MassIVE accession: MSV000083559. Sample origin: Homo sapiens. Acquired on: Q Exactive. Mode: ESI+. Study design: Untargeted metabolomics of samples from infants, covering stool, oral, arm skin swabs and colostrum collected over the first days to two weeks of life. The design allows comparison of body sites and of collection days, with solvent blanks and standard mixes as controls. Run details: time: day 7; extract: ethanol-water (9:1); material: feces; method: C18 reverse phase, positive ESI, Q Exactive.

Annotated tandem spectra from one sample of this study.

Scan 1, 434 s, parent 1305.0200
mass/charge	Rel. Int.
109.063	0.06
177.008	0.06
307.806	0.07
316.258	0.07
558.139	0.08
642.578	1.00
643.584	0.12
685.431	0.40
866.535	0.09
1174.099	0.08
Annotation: No annotation.

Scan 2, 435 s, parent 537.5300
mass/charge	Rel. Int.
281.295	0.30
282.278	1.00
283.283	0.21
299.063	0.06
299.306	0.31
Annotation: No confident match or formula.

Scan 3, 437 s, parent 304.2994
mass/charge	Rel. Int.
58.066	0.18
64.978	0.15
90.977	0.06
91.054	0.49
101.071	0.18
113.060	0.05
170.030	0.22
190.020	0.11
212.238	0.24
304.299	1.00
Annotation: [M]+ of C21H38N: Benzododecinium, CCCCCCCCCCCC[N+](C)(C)Cc1ccccc1, or an isomer much like it. Likely class: Benzene and substituted derivatives.
Peak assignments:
m/z 58.066 C3H8N+
m/z 91.054 C7H7+
m/z 212.238 C14H30N+ loss of C7H8
m/z 304.299 precursor
Possible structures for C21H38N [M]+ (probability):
Benzododecinium, CCCCCCCCCCCC[N+](C)(C)Cc1ccccc1 0.95
not listed 0.05

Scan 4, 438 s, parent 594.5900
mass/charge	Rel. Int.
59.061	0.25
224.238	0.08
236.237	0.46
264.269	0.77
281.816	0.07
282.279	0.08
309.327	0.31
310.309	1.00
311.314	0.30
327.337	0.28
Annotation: No annotation.

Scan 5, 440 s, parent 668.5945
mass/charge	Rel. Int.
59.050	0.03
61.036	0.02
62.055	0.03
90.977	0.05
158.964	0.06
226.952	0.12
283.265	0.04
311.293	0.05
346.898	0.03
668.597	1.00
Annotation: Unknown.

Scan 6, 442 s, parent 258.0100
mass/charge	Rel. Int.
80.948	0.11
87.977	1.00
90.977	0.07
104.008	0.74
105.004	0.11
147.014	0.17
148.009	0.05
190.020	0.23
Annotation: Unknown.

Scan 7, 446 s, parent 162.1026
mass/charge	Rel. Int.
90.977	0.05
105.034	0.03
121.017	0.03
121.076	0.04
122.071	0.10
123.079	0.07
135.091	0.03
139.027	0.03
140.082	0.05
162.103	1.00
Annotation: Composition C9H12N3+; not identified further.
Peak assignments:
m/z 121.076 C7H9N2+ loss of C2H3N
m/z 122.071 C6H8N3+ loss of C3H4
m/z 123.079 C6H9N3+•
m/z 135.091 C8H11N2+ loss of HCN
m/z 162.103 precursor

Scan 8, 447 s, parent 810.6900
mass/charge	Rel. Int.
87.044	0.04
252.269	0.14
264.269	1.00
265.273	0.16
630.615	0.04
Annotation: Unassigned.

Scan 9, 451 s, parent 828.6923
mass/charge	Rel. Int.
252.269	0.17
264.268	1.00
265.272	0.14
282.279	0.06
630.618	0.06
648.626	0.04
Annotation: [M+H]+ of HexCer 42:1;O3, C48H93NO9.
Peak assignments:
m/z 252.269 C17H34N+
m/z 264.268 C18H34N+
m/z 282.279 C18H36NO+
m/z 630.618 C42H80NO2+
m/z 648.626 C42H82NO3+

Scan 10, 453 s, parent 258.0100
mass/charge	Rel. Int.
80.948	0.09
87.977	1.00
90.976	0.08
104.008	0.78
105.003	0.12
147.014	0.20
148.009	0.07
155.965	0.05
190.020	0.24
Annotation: Not annotated.

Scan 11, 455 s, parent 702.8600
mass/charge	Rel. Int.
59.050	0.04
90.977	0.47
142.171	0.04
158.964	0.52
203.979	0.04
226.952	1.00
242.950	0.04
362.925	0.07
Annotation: Not annotated.

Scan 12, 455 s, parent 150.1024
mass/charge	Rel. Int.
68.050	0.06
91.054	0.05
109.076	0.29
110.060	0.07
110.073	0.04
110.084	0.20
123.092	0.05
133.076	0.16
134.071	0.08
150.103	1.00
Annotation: Composition C8H12N3+; not identified further.
Peak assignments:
m/z 68.050 C4H6N+ loss of C4H6N2
m/z 91.054 C7H7+ loss of CH5N3
m/z 109.076 C6H9N2+ loss of C2H3N
m/z 123.092 C7H11N2+ loss of HCN
m/z 133.076 C8H9N2+ loss of NH3
m/z 134.071 C7H8N3+ loss of CH4
m/z 150.103 precursor

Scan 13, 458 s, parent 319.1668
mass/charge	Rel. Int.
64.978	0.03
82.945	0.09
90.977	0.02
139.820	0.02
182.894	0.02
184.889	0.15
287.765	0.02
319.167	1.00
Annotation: Unassigned.

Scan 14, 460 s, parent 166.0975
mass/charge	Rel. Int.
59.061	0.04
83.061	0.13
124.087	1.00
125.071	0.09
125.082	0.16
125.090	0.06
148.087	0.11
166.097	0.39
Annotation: Composition C8H12N3O+; not identified further.
Peak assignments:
m/z 59.061 C2H7N2+
m/z 83.061 C4H7N2+ loss of C4H5NO
m/z 124.087 C6H10N3+ loss of C2H2O
m/z 125.071 C6H9N2O+ loss of C2H3N
m/z 148.087 C8H10N3+ loss of H2O
m/z 166.097 precursor

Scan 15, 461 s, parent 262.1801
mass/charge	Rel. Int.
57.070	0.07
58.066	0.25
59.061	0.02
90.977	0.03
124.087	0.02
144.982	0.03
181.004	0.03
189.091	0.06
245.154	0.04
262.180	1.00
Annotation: Composition C16H24NO2+; not identified further.
Peak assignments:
m/z 57.070 C4H9+
m/z 58.066 C3H8N+
m/z 189.091 C12H13O2+ loss of C4H11N
m/z 245.154 C16H21O2+ loss of NH3
m/z 262.180 precursor

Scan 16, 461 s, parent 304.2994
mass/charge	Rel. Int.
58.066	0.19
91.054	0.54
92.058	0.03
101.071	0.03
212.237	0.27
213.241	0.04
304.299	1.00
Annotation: [M]+ of C21H38N: Benzododecinium, CCCCCCCCCCCC[N+](C)(C)Cc1ccccc1, or an isomer much like it. Likely class: Benzene and substituted derivatives.
Peak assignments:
m/z 58.066 C3H8N+
m/z 91.054 C7H7+
m/z 212.237 C14H30N+ loss of C7H8
m/z 304.299 precursor
Possible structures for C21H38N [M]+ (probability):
Benzododecinium, CCCCCCCCCCCC[N+](C)(C)Cc1ccccc1 0.48
not listed 0.52

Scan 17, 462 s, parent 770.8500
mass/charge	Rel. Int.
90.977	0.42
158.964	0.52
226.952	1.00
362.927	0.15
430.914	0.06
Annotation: Unknown.

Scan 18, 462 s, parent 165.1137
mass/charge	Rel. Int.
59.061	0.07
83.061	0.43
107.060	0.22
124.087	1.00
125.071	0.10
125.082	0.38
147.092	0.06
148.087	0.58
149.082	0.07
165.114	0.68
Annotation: Composition C8H13N4+; not identified further.
Peak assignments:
m/z 59.061 C2H7N2+
m/z 83.061 C4H7N2+ loss of C4H6N2
m/z 107.060 C6H7N2+ loss of C2H6N2
m/z 124.087 C6H10N3+ loss of C2H3N
m/z 125.082 C5H9N4+ loss of C3H4
m/z 148.087 C8H10N3+ loss of NH3
m/z 149.082 C7H9N4+ loss of CH4
m/z 165.114 precursor

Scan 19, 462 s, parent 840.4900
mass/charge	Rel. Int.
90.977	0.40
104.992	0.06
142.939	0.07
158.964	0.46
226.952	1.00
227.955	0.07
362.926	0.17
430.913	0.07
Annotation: No annotation.

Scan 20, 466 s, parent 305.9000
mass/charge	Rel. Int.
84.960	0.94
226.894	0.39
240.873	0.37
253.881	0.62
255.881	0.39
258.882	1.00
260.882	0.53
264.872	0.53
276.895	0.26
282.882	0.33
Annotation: No confident match or formula.

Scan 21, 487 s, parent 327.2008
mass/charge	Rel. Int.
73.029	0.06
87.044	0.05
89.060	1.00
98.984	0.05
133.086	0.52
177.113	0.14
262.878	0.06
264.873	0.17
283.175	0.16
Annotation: [M+H]+ of C14H30O8: heptaethylene glycol, OCCOCCOCCOCCOCCOCCOCCO, or an isomer much like it. Likely class: Organooxygen compounds.
Peak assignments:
m/z 73.029 C3H5O2+
m/z 87.044 C4H7O2+
m/z 89.060 C4H9O2+
m/z 133.086 C6H13O3+
m/z 177.113 C8H17O4+
m/z 283.175 C12H27O7+ loss of C2H4O
Possible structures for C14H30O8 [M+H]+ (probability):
heptaethylene glycol, OCCOCCOCCOCCOCCOCCOCCO 0.49
not listed 0.51

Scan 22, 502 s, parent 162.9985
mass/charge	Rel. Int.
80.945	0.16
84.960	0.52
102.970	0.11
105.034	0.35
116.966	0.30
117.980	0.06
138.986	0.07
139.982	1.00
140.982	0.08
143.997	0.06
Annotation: No confident match or formula.

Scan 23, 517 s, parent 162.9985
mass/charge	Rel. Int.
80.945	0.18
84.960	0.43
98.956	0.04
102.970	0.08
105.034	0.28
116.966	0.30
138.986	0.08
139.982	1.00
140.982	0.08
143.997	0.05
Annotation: No confident match or formula.

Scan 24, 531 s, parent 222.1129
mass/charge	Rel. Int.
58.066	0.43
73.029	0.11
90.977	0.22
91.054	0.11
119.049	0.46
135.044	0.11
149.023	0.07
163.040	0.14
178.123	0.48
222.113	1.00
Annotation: Composition C12H16NO3+; not identified further.
Peak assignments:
m/z 58.066 C3H8N+
m/z 73.029 C3H5O2+
m/z 91.054 C7H7+
m/z 119.049 C8H7O+
m/z 135.044 C8H7O2+ loss of C4H9NO
m/z 149.023 C8H5O3+ loss of C4H11N
m/z 163.040 C9H7O3+ loss of C3H9N
m/z 178.123 C11H16NO+ loss of CO2
m/z 222.113 precursor
Possible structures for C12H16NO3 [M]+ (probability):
C[N+](C)(C)CC(=O)c1ccc(C(=O)O)cc1 (in silico) 0.09
C[N+](C)(C)C(C(=O)O)C(=O)c1ccccc1 (in silico) 0.07
not listed 0.84

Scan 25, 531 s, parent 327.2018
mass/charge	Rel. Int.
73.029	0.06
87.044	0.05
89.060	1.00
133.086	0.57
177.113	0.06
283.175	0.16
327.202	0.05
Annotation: Composition C14H31O8+; not identified further. Likely class: Organooxygen compounds.
Peak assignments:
m/z 73.029 C3H5O2+
m/z 87.044 C4H7O2+
m/z 89.060 C4H9O2+
m/z 133.086 C6H13O3+
m/z 177.113 C8H17O4+
m/z 283.175 C12H27O7+ loss of C2H4O
m/z 327.202 precursor
